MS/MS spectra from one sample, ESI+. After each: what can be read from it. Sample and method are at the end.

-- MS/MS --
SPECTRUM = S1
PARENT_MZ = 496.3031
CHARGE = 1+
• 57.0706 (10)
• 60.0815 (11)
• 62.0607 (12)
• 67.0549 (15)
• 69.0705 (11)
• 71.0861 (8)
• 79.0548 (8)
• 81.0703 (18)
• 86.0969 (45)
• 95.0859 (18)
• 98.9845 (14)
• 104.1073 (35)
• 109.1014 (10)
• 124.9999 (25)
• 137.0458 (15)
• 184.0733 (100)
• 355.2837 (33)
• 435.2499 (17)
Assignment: Composition C23H47NO8P+; not identified further. Likely class: Glycerophospholipids. It comes off at 164 s.
Fragment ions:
- 57.0706 = C4H9+
- 60.0815 = C3H10N+
- 62.0607 = C2H8NO+
- 67.0549 = C5H7+
- 69.0705 = C5H9+
- 71.0861 = C5H11+
- 79.0548 = C6H7+
- 81.0703 = C6H9+
- 86.0969 = C5H12N+
- 95.0859 = C7H11+
- 98.9845 = H4O4P+
- 104.1073 = C5H14NO+
- 109.1014 = C8H13+
- 124.9999 = C2H6O4P+
- 137.0458 = C4H9O5+
- 355.2837 = C21H39O4+ (C2H8NO4P lost)
- 435.2499 = C21H40O7P+ (C2H7NO lost)

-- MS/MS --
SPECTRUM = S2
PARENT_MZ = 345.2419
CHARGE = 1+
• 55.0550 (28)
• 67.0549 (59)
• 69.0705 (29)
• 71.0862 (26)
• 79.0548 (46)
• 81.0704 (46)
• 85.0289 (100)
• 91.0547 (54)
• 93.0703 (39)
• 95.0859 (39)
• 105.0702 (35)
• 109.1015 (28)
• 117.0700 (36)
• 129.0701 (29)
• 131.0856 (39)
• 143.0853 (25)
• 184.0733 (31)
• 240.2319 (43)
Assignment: Formula only (level 4): ion C22H33O3+; adduct uncertain. It comes off at 165 s.
Fragment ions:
- 55.0550 = C4H7+
- 67.0549 = C5H7+
- 69.0705 = C5H9+
- 71.0862 = C5H11+
- 79.0548 = C6H7+
- 81.0704 = C6H9+
- 85.0289 = C4H5O2+
- 91.0547 = C7H7+
- 93.0703 = C7H9+
- 95.0859 = C7H11+
- 105.0702 = C8H9+
- 109.1015 = C8H13+
- 117.0700 = C9H9+
- 129.0701 = C10H9+
- 131.0856 = C10H11+
- 143.0853 = C11H11+

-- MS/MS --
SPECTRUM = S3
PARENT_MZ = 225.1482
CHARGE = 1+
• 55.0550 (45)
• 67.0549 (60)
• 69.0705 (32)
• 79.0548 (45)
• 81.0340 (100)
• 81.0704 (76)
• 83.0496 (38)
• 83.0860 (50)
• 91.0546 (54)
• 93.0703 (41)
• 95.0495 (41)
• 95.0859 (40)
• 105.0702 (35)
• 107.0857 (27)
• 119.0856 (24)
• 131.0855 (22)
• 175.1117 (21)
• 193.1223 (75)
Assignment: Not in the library, but it fragments like FA 18:4;O offset by -68.0626 = -C5H8. So [M+H]+ of C13H20O3. Treat the relationship as a lead only. It comes off at 165 s.
Fragment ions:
- 55.0550 = C4H7+ (C9H14O3 lost)
- 67.0549 = C5H7+ (C8H14O3 lost)
- 69.0705 = C5H9+ (C8H12O3 lost)
- 79.0548 = C6H7+ (C7H14O3 lost)
- 81.0340 = C5H5O+ (C8H16O2 lost)
- 81.0704 = C6H9+ (C7H12O3 lost)
- 83.0496 = C5H7O+ (C8H14O2 lost)
- 83.0860 = C6H11+ (C7H10O3 lost)
- 91.0546 = C7H7+ (C6H14O3 lost)
- 93.0703 = C7H9+ (C6H12O3 lost)
- 95.0495 = C6H7O+ (C7H14O2 lost)
- 95.0859 = C7H11+ (C6H10O3 lost)
- 105.0702 = C8H9+ (C5H12O3 lost)
- 107.0857 = C8H11+ (C5H10O3 lost)
- 119.0856 = C9H11+ (C4H10O3 lost)
- 131.0855 = C10H11+ (C3H10O3 lost)

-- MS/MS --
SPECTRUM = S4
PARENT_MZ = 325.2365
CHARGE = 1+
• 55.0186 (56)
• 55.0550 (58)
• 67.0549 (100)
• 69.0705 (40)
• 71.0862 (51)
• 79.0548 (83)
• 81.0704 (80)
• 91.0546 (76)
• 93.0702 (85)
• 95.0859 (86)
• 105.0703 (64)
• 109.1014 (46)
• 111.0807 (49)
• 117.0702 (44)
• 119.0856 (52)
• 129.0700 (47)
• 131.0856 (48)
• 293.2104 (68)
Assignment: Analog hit: 3-HYDROXY-4-(SUCCIN-2-YL)-CARYOLANE delta-LACTONE | CC12CCC3C(CC3(C)C)C3(C1)OC(=O)CC(C(=O)O)C3CC2 | [M+H]+ | delta +4.0313 | +H4. Ion C19H33O4+, neutral C19H32O4. The link is tentative. It comes off at 166 s.
Fragment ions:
- 55.0550 = C4H7+
- 67.0549 = C5H7+
- 69.0705 = C5H9+
- 71.0862 = C5H11+
- 79.0548 = C6H7+
- 81.0704 = C6H9+
- 91.0546 = C7H7+
- 93.0702 = C7H9+
- 95.0859 = C7H11+
- 105.0703 = C8H9+
- 109.1014 = C8H13+
- 117.0702 = C9H9+
- 119.0856 = C9H11+
- 129.0700 = C10H9+ (C9H24O4 lost)
- 131.0856 = C10H11+ (C9H22O4 lost)

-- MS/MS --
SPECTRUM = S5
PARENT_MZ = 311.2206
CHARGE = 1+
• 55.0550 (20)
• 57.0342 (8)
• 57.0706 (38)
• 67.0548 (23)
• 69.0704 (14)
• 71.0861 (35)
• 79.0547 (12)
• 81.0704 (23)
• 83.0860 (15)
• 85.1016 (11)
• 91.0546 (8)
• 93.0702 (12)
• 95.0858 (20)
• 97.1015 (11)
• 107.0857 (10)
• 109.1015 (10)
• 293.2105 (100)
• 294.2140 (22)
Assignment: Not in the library, but it fragments like FA 18:3;O offset by +15.9949 = +O. Likely C18H30O4, observed as [M+H]+. The scaffold is a hypothesis. It comes off at 171 s.
Fragment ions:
- 55.0550 = C4H7+
- 57.0342 = C3H5O+
- 57.0706 = C4H9+
- 67.0548 = C5H7+
- 69.0704 = C5H9+
- 71.0861 = C5H11+
- 79.0547 = C6H7+
- 81.0704 = C6H9+
- 83.0860 = C6H11+
- 85.1016 = C6H13+
- 91.0546 = C7H7+
- 93.0702 = C7H9+
- 95.0858 = C7H11+
- 97.1015 = C7H13+
- 107.0857 = C8H11+
- 109.1015 = C8H13+
- 293.2105 = C18H29O3+ (H2O lost)

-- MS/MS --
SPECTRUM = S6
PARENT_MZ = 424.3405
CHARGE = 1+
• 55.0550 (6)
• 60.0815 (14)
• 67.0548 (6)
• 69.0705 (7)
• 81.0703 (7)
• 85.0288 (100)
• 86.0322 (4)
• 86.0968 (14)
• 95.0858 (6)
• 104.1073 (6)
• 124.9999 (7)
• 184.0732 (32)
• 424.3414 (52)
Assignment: Lipid: CAR 18:2 (C25H45NO4, [M+H]+). Double-bond position and branching are not determined. It comes off at 171 s.
Fragment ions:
- 55.0550 = C4H7+
- 60.0815 = C3H10N+
- 67.0548 = C5H7+
- 69.0705 = C5H9+
- 81.0703 = C6H9+
- 85.0288 = C4H5O2+
- 86.0968 = C5H12N+
- 95.0858 = C7H11+
- 104.1073 = C5H14NO+
- 424.3414 = C25H46NO4+ (precursor)

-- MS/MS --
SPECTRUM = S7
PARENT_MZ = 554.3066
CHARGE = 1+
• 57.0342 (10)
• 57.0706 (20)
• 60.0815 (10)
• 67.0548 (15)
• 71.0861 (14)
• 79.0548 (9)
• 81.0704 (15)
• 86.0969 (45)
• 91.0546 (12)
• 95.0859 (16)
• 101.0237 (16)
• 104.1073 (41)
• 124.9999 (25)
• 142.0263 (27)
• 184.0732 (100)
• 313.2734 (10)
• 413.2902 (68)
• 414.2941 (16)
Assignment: Composition C25H49NO10P+; not identified further. It comes off at 173 s.
Fragment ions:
- 57.0342 = C3H5O+
- 57.0706 = C4H9+
- 60.0815 = C3H10N+
- 67.0548 = C5H7+
- 71.0861 = C5H11+
- 79.0548 = C6H7+
- 81.0704 = C6H9+
- 86.0969 = C5H12N+
- 91.0546 = C7H7+
- 95.0859 = C7H11+
- 101.0237 = C4H5O3+
- 104.1073 = C5H14NO+
- 124.9999 = C2H6O4P+
- 142.0263 = C2H9NO4P+
- 313.2734 = C19H37O3+
- 413.2902 = C23H41O6+ (C2H8NO4P lost)

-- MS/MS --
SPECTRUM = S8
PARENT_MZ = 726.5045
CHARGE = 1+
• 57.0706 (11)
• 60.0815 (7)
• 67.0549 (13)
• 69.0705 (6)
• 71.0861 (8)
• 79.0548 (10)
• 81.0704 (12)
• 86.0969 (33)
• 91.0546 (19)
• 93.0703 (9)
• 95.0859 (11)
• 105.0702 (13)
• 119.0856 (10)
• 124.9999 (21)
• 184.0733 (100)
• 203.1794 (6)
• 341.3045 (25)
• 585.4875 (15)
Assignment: Composition C40H73NO8P+; not identified further. It comes off at 205 s.
Fragment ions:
- 57.0706 = C4H9+
- 60.0815 = C3H10N+
- 67.0549 = C5H7+
- 69.0705 = C5H9+
- 71.0861 = C5H11+
- 79.0548 = C6H7+
- 81.0704 = C6H9+
- 86.0969 = C5H12N+
- 91.0546 = C7H7+
- 93.0703 = C7H9+
- 95.0859 = C7H11+
- 105.0702 = C8H9+
- 119.0856 = C9H11+
- 124.9999 = C2H6O4P+
- 203.1794 = C15H23+
- 341.3045 = C21H41O3+
- 585.4875 = C38H65O4+ (C2H8NO4P lost)

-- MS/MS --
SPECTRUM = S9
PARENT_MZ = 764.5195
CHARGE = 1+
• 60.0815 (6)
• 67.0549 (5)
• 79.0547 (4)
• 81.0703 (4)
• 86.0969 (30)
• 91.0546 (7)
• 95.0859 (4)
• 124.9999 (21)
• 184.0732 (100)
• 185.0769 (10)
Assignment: Composition C41H76NNaO8P+; not identified further. This ion alone may not settle the call. It comes off at 206 s.
Fragment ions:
- 60.0815 = C3H10N+
- 67.0549 = C5H7+
- 79.0547 = C6H7+
- 81.0703 = C6H9+
- 86.0969 = C5H12N+
- 91.0546 = C7H7+
- 95.0859 = C7H11+

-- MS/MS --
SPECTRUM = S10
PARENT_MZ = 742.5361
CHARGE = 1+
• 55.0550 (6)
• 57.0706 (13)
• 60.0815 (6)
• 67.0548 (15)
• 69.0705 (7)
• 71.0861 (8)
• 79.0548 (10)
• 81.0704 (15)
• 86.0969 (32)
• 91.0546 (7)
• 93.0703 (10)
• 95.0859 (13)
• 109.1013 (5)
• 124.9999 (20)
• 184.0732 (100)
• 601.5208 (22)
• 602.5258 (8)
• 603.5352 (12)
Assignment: Composition C41H77NO8P+; not identified further. Likely class: Glycerophospholipids. It comes off at 211 s.
Fragment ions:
- 55.0550 = C4H7+
- 57.0706 = C4H9+
- 60.0815 = C3H10N+
- 67.0548 = C5H7+
- 69.0705 = C5H9+
- 71.0861 = C5H11+
- 79.0548 = C6H7+
- 81.0704 = C6H9+
- 86.0969 = C5H12N+
- 91.0546 = C7H7+
- 93.0703 = C7H9+
- 95.0859 = C7H11+
- 109.1013 = C8H13+
- 124.9999 = C2H6O4P+
- 601.5208 = C39H69O4+ (C2H8NO4P lost)
- 603.5352 = C39H71O4+ (C2H6NO4P lost)

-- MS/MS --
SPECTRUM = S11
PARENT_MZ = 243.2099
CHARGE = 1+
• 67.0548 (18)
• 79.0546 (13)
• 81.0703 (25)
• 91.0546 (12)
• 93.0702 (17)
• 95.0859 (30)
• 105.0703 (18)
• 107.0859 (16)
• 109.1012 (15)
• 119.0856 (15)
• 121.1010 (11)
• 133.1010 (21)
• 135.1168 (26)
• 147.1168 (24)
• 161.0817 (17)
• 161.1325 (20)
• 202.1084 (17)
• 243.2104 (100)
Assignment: Composition C18H27+; not identified further. It comes off at 224 s.
Fragment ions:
- 67.0548 = C5H7+ (C13H20 lost)
- 79.0546 = C6H7+ (C12H20 lost)
- 81.0703 = C6H9+ (C12H18 lost)
- 91.0546 = C7H7+ (C11H20 lost)
- 93.0702 = C7H9+ (C11H18 lost)
- 95.0859 = C7H11+ (C11H16 lost)
- 105.0703 = C8H9+ (C10H18 lost)
- 107.0859 = C8H11+ (C10H16 lost)
- 109.1012 = C8H13+ (C10H14 lost)
- 119.0856 = C9H11+ (C9H16 lost)
- 121.1010 = C9H13+ (C9H14 lost)
- 133.1010 = C10H13+ (C8H14 lost)
- 135.1168 = C10H15+ (C8H12 lost)
- 147.1168 = C11H15+ (C7H12 lost)
- 161.1325 = C12H17+ (C6H10 lost)
- 243.2104 = C18H27+ (precursor)

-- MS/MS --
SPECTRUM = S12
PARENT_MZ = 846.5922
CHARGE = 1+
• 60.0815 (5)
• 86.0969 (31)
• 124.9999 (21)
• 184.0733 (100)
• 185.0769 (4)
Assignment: Composition C47H86NNaO8P+; not identified further. It comes off at 231 s.
Fragment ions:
- 60.0815 = C3H10N+
- 86.0969 = C5H12N+

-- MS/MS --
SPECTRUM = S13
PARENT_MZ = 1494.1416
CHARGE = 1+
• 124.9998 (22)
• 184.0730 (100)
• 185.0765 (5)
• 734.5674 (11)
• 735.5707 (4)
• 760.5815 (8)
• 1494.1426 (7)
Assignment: Not annotated. It comes off at 233 s.

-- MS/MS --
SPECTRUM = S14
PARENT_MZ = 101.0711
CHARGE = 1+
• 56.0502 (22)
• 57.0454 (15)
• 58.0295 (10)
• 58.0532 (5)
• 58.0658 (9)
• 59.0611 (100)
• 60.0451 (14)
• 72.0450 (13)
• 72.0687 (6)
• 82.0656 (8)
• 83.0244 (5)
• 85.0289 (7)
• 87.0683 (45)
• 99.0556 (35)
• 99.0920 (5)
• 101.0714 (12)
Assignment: C4H9N2O+; most likely C4H8N2O as [M+H]+. No structure assigned. It comes off at 238 s.
Fragment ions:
- 56.0502 = C3H6N+ (CH3NO lost)
- 57.0454 = C2H5N2+ (C2H4O lost)
- 58.0295 = C2H4NO+ (C2H5N lost)
- 58.0658 = C3H8N+ (HNCO lost)
- 59.0611 = C2H7N2+ (C2H2O lost)
- 60.0451 = C2H6NO+ (C2H3N lost)
- 72.0450 = C3H6NO+ (CH3N lost)
- 101.0714 = C4H9N2O+ (precursor)

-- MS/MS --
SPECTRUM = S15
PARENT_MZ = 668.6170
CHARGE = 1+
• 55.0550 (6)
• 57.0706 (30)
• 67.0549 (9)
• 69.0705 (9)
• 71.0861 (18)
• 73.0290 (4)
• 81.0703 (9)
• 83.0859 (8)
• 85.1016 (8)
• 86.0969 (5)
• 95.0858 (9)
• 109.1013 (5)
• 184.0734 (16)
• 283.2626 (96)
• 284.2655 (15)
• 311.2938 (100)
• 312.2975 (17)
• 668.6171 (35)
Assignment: Best ion formula, uncertain: C41H82NO5+. It comes off at 239 s.
Fragment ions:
- 55.0550 = C4H7+
- 57.0706 = C4H9+
- 67.0549 = C5H7+
- 69.0705 = C5H9+
- 71.0861 = C5H11+
- 73.0290 = C3H5O2+
- 81.0703 = C6H9+
- 83.0859 = C6H11+
- 85.1016 = C6H13+
- 95.0858 = C7H11+
- 109.1013 = C8H13+
- 283.2626 = C18H35O2+
- 311.2938 = C20H39O2+
- 668.6171 = C41H82NO5+ (precursor)

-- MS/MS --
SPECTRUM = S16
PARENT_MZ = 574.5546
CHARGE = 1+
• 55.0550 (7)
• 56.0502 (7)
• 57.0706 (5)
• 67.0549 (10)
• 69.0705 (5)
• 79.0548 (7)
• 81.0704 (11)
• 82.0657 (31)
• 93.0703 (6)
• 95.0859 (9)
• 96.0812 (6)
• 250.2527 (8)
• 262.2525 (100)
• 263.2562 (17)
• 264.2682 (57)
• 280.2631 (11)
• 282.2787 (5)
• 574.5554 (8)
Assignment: Cer 38:2;O2, C38H73NO3, [M+H-H2O]+; ceramide by its class-specific fragments. Only the total of carbons and double bonds is known. It comes off at 260 s.
Fragment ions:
- 55.0550 = C4H7+
- 56.0502 = C3H6N+
- 57.0706 = C4H9+
- 67.0549 = C5H7+
- 69.0705 = C5H9+
- 79.0548 = C6H7+
- 81.0704 = C6H9+
- 82.0657 = C5H8N+
- 93.0703 = C7H9+
- 95.0859 = C7H11+
- 96.0812 = C6H10N+
- 250.2527 = C17H32N+
- 262.2525 = C18H32N+
- 264.2682 = C18H34N+
- 280.2631 = C18H34NO+
- 282.2787 = C18H36NO+
- 574.5554 = C38H72NO2+ (precursor)

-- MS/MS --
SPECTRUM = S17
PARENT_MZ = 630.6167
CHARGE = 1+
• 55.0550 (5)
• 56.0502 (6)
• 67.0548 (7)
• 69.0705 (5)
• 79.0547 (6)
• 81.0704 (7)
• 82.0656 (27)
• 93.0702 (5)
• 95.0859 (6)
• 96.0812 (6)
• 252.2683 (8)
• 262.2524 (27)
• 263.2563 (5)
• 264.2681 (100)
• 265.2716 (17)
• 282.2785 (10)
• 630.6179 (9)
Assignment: Composition C42H80NO2+; not identified further. It comes off at 284 s.
Fragment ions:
- 55.0550 = C4H7+
- 56.0502 = C3H6N+
- 67.0548 = C5H7+
- 69.0705 = C5H9+
- 79.0547 = C6H7+
- 81.0704 = C6H9+
- 82.0656 = C5H8N+
- 93.0702 = C7H9+
- 95.0859 = C7H11+
- 96.0812 = C6H10N+
- 252.2683 = C17H34N+
- 262.2524 = C18H32N+
- 264.2681 = C18H34N+
- 282.2785 = C18H36NO+
- 630.6179 = C42H80NO2+ (precursor)

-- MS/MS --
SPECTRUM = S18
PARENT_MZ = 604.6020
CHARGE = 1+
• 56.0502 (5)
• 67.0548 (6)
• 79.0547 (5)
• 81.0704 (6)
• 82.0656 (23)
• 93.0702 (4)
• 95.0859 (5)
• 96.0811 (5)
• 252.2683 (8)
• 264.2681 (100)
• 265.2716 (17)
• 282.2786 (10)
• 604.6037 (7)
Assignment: Composition C40H78NO2+; not identified further. It comes off at 287 s.
Fragment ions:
- 56.0502 = C3H6N+
- 67.0548 = C5H7+
- 79.0547 = C6H7+
- 81.0704 = C6H9+
- 82.0656 = C5H8N+
- 93.0702 = C7H9+
- 95.0859 = C7H11+
- 96.0811 = C6H10N+
- 252.2683 = C17H34N+
- 264.2681 = C18H34N+
- 282.2786 = C18H36NO+
- 604.6037 = C40H78NO2+ (precursor)

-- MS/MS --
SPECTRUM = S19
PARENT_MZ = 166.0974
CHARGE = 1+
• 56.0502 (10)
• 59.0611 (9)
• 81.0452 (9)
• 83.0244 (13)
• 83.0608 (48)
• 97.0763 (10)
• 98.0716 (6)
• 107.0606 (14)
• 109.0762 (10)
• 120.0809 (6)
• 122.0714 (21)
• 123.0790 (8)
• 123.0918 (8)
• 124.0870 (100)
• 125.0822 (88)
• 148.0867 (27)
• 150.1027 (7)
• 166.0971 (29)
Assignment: Composition C8H12N3O+; not identified further. It comes off at 330 s.
Fragment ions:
- 56.0502 = C3H6N+ (C5H6N2O lost)
- 59.0611 = C2H7N2+ (C6H5NO lost)
- 81.0452 = C4H5N2+ (C4H7NO lost)
- 83.0244 = C3H3N2O+ (C5H9N lost)
- 83.0608 = C4H7N2+ (C4H5NO lost)
- 97.0763 = C5H9N2+ (C3H3NO lost)
- 98.0716 = C4H8N3+ (C4H4O lost)
- 107.0606 = C6H7N2+ (C2H5NO lost)
- 109.0762 = C6H9N2+ (C2H3NO lost)
- 122.0714 = C6H8N3+ (C2H4O lost)
- 123.0918 = C7H11N2+ (HNCO lost)
- 124.0870 = C6H10N3+ (C2H2O lost)
- 148.0867 = C8H10N3+ (H2O lost)
- 166.0971 = C8H12N3O+ (precursor)

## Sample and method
Source: Mus musculus
Mass spectrometer: Q Exactive
Method: C8 column, positive mode, Q Exactive
Extract: methanol-water (1:1)
Material: heart slices
Latitude and longitude as deposited: 35.19 N, 97.44 W
Data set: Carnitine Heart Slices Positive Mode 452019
